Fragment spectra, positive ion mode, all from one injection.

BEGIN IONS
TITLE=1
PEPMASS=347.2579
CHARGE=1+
55.0547 140 C4H7+
67.0546 197 C5H7+
79.0545 193 C6H7+
81.0701 440 C6H9+
93.0700 239 C7H9+
95.0855 404 C7H11+
105.0699 210 C8H9+
107.0855 216 C8H11+
109.1014 153 C8H13+
119.0856 233 C9H11+
121.1011 381 C9H13+
123.0802 201 C8H11O+
131.0857 136 C10H11+
135.1166 271 C10H15+
143.0702 154 C7H11O3+
149.0958 138 C10H13O+
189.1638 167 C14H21+
347.2560 999 precursor
END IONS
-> Composition C22H35O3+; not identified further. (p = 0.99). Observed at 8.0 min.

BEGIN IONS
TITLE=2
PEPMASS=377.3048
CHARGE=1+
71.0857 31 C5H11+
81.0699 67 C6H9+
95.0856 68 C7H11+
107.0855 47 C8H11+
109.0649 66 C7H9O+
123.0807 179 C8H11O+
123.0885 35
137.0966 37 C9H13O+
149.1327 65 C11H17+
167.1432 41 C11H19O+
179.1430 679 C12H19O+
193.1580 40 C13H21O+
249.9306 30
289.2514 36 C20H33O+ (C4H8O2 lost)
300.8576 30
321.2423 58 C20H33O3+ (C4H8 lost)
331.2631 130 C22H35O2+ (C2H6O lost)
377.3050 999 precursor
END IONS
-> Composition C24H41O3+; not identified further. Likely class: Fatty Acyls. (p = 0.99). Observed at 11.0 min.

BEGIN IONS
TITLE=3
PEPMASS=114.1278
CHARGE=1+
58.0656 999 C3H8N+ (C4H8 lost)
59.0509 38
71.0858 154 C5H11+ (C2H5N lost)
86.0605 47
114.1277 249 precursor
END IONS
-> Composition C7H16N+; not identified further. (p = 0.97). Observed at 10.8 min.

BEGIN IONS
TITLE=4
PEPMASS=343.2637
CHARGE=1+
81.0701 183 C6H9+
93.0699 151 C7H9+
107.0856 148 C8H11+
109.1013 133 C8H13+
119.0856 169 C9H11+
121.1012 157 C9H13+
131.0856 183 C10H11+
133.1012 175 C10H13+
145.1012 160 C11H13+
147.1169 164 C11H15+
159.1169 143 C12H15+
161.1326 173 C12H17+
173.1326 140 C13H17+
175.1482 136 C13H19+
269.2265 137 C20H29+ (C3H6O2 lost)
293.2266 147 C22H29+ (CH6O2 lost)
311.2369 202 C22H31O+ (CH4O lost)
343.2634 999 precursor
END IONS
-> Composition C23H35O2+; not identified further. (p = 1.00). Observed at 8.6 min.

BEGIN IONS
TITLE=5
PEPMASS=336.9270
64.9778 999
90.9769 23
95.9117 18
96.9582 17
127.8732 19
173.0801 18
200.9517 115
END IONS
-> Unassigned. Observed at 11.9 min.

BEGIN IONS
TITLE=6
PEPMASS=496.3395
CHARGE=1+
60.0812 64 C3H10N+
86.0601 79 C4H8NO+
86.0966 166 C5H12N+
104.1071 869 C5H14NO+
119.0855 59 C9H11+
124.9998 61 C2H6O4P+
184.0735 999 C5H15NO4P+
198.8307 46
212.9306 47
222.0359 45
395.4797 44
453.0741 46
470.7597 49
496.3449 163 precursor
END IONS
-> LPC 16:0, C24H50NO7P, [M+H]+; lysophosphatidylcholine by its class-specific fragments. The spectrum gives chain length, not branching or attachment site. Observed at 8.8 min.

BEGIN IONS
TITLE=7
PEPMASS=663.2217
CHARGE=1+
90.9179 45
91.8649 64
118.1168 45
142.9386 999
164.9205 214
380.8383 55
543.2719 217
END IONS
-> No confident match or formula. Observed at 11.8 min.

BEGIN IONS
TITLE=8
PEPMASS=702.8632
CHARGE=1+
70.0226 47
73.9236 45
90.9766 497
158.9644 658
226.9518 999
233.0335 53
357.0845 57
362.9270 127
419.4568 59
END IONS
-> No confident match or formula. Observed at 11.9 min.

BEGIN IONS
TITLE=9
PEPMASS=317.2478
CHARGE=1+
67.0546 202 C5H7+
81.0701 339 C6H9+
91.0543 172 C7H7+
93.0699 187 C7H9+
95.0856 263 C7H11+
105.0700 184 C8H9+
107.0856 165 C8H11+
109.1013 220 C8H13+
119.0856 282 C9H11+
121.1012 280 C9H13+
131.0855 153 C10H11+
133.1012 306 C10H13+
135.1168 213 C10H15+
147.1168 228 C11H15+
161.1326 249 C12H17+
175.1482 213 C13H19+
285.2214 183 C20H29O+ (CH4O lost)
317.2477 999 precursor
END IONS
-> Composition C21H33O2+; not identified further. (p = 1.00). Observed at 8.4 min.

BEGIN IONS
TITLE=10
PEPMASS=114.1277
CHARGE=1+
58.0656 999 C3H8N+ (C4H8 lost)
71.0859 111 C5H11+ (C2H5N lost)
114.1277 183 precursor
END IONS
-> Composition C7H16N+; not identified further. (p = 0.97). Observed at 10.0 min.

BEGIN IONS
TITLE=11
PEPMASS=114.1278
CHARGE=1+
58.0656 999 C3H8N+ (C4H8 lost)
71.0859 112 C5H11+ (C2H5N lost)
86.0602 39
114.1278 210 precursor
END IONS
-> Composition C7H16N+; not identified further. (p = 0.97). Observed at 11.5 min.

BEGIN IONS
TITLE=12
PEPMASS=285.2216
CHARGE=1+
95.0856 78 C7H11+
117.0699 94 C9H9+
129.0698 85 C10H9+
131.0857 136 C10H11+
145.1012 119 C11H13+
157.1013 83 C12H13+
159.1170 132 C12H15+
171.1169 97 C13H15+
173.1325 114 C13H17+
183.1169 79 C14H15+
185.1326 111 C14H17+
187.1482 92 C14H19+ (C6H10O lost)
197.1324 77 C15H17+ (C5H12O lost)
201.1637 124 C15H21+ (C5H8O lost)
211.1481 100 C16H19+ (C4H10O lost)
241.1954 79 C18H25+ (C2H4O lost)
267.2107 457 C20H27+ (H2O lost)
285.2210 999 precursor
END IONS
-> Composition C20H29O+; not identified further. Likely class: Fatty Acyls. (p = 1.00). Observed at 8.4 min.

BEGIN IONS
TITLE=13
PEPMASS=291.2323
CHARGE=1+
67.0546 341 C5H7+
79.0544 224 C6H7+
81.0701 543 C6H9+
93.0700 452 C7H9+
95.0856 514 C7H11+
107.0856 404 C8H11+
109.1012 269 C8H13+
119.0856 212 C9H11+
121.1012 680 C9H13+
133.1012 245 C10H13+
135.1170 532 C10H15+
147.1167 260 C11H15+
149.1327 406 C11H17+
161.1325 264 C12H17+
163.1485 280 C12H19+
175.1485 222 C13H19+
241.1951 175 C18H25+ (CH6O2 lost)
291.2319 999 precursor
END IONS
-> Composition C19H31O2+; not identified further. (p = 1.00). Observed at 8.1 min.

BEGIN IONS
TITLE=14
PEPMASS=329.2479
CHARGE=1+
57.0704 178 C4H9+
67.0546 159 C5H7+
71.0859 461 C5H11+
81.0702 272 C6H9+
91.0540 195 C7H7+
93.0699 171 C7H9+
95.0856 218 C7H11+
99.0803 385 C6H11O+
105.0699 185 C8H9+
117.0700 286 C9H9+
129.0697 185 C10H9+
131.0856 382 C10H11+
143.0857 203 C11H11+
145.1012 263 C11H13+
149.0967 158 C10H13O+
197.1322 182 C15H17+
311.2363 258 C22H31O+ (H2O lost)
329.2476 999 precursor
END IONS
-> Composition C22H33O2+; not identified further. (p = 1.00). Observed at 8.1 min.

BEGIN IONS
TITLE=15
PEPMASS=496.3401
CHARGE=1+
57.0702 20
60.0812 46 C3H10N+
69.0701 12
86.0965 182 C5H12N+
104.1070 881 C5H14NO+
124.9997 55 C2H6O4P+
141.0033 13
162.1279 17
184.0734 999 C5H15NO4P+
195.9010 17
211.0943 18
212.7772 18
431.2265 15
478.3303 40 C24H49NO6P+ (H2O lost)
492.4362 15
496.3393 201 precursor
END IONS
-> lysophosphatidylcholine; LPC 16:0; C24H50NO7P; [M+H]+. Observed at 8.4 min.

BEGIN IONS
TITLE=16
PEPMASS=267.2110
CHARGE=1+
57.0704 203 C4H9+
67.0546 109 C5H7+
71.0858 145 C5H11+
81.0701 167 C6H9+
85.1013 93 C6H13+
95.0855 235 C7H11+
97.1013 75 C7H13+
109.1013 95 C8H13+
141.0700 99 C11H9+
157.1013 161 C12H13+
169.1013 125 C13H13+ (C7H14 lost)
171.1170 118 C13H15+ (C7H12 lost)
183.1169 188 C14H15+ (C6H12 lost)
185.1326 177 C14H17+ (C6H10 lost)
197.1325 122 C15H17+ (C5H10 lost)
211.1480 105 C16H19+ (C4H8 lost)
225.1641 83 C17H21+ (C3H6 lost)
267.2108 999 precursor
END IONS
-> Composition C20H27+; not identified further. (p = 1.00). Observed at 8.4 min.

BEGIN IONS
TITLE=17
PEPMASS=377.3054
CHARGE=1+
57.0706 28
67.0545 36 C5H7+
69.0700 46 C5H9+
71.0858 63 C5H11+
81.0701 89 C6H9+
93.0702 37 C7H9+
95.0856 78 C7H11+
99.0809 27
107.0855 34 C8H11+
123.0803 187 C8H11O+
161.1328 37 C12H17+
167.1441 44
179.1431 704 C12H19O+
193.1587 38 C13H21O+
303.2659 36
321.2421 40 C20H33O3+ (C4H8 lost)
331.2638 79 C22H35O2+ (C2H6O lost)
377.3053 999 precursor
END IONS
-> Composition C24H41O3+; not identified further. Likely class: Fatty Acyls. (p = 0.99). Observed at 9.5 min.

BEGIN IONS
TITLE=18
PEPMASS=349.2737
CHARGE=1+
123.0802 234 C8H11O+
151.1125 96 C10H15O+
179.1427 550 C12H19O+
293.2110 163 C18H29O3+ (C4H8 lost)
331.2647 106
349.2730 999 precursor
END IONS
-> Composition C22H37O3+; not identified further. (p = 0.99). Observed at 9.8 min.

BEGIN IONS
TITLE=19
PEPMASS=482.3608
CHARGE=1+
56.0125 17
57.0704 32 C4H9+
60.0811 28 C3H10N+
69.0703 34
71.0858 23 C5H11+
86.0965 119 C5H12N+
104.1070 999 C5H14NO+
109.1012 23
124.9997 69 C2H6O4P+
146.1378 23
184.0735 191 C5H15NO4P+
341.3033 51
482.3617 147 precursor
END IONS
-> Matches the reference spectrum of LPC O-16:0: C24H52NO6P, ion [M+H]+. Belongs to ether lysophosphatidylcholine. Observed at 8.4 min.

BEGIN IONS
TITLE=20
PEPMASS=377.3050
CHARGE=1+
69.0703 65 C5H9+
81.0702 112 C6H9+
95.0858 72 C7H11+
97.0654 52 C6H9O+
107.0858 85 C8H11+
109.0652 82 C7H9O+
109.1013 101 C8H13+
121.1013 97 C9H13+
123.0802 273 C8H11O+
179.1432 768 C12H19O+
219.2635 57
321.2415 70 C20H33O3+ (C4H8 lost)
331.2619 133 C22H35O2+ (C2H6O lost)
377.3053 999 precursor
END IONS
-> Composition C24H41O3+; not identified further. Likely class: Fatty Acyls. (p = 0.99). Observed at 9.1 min.

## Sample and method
Source given for the study: environmental samples
MS platform: Q Exactive
This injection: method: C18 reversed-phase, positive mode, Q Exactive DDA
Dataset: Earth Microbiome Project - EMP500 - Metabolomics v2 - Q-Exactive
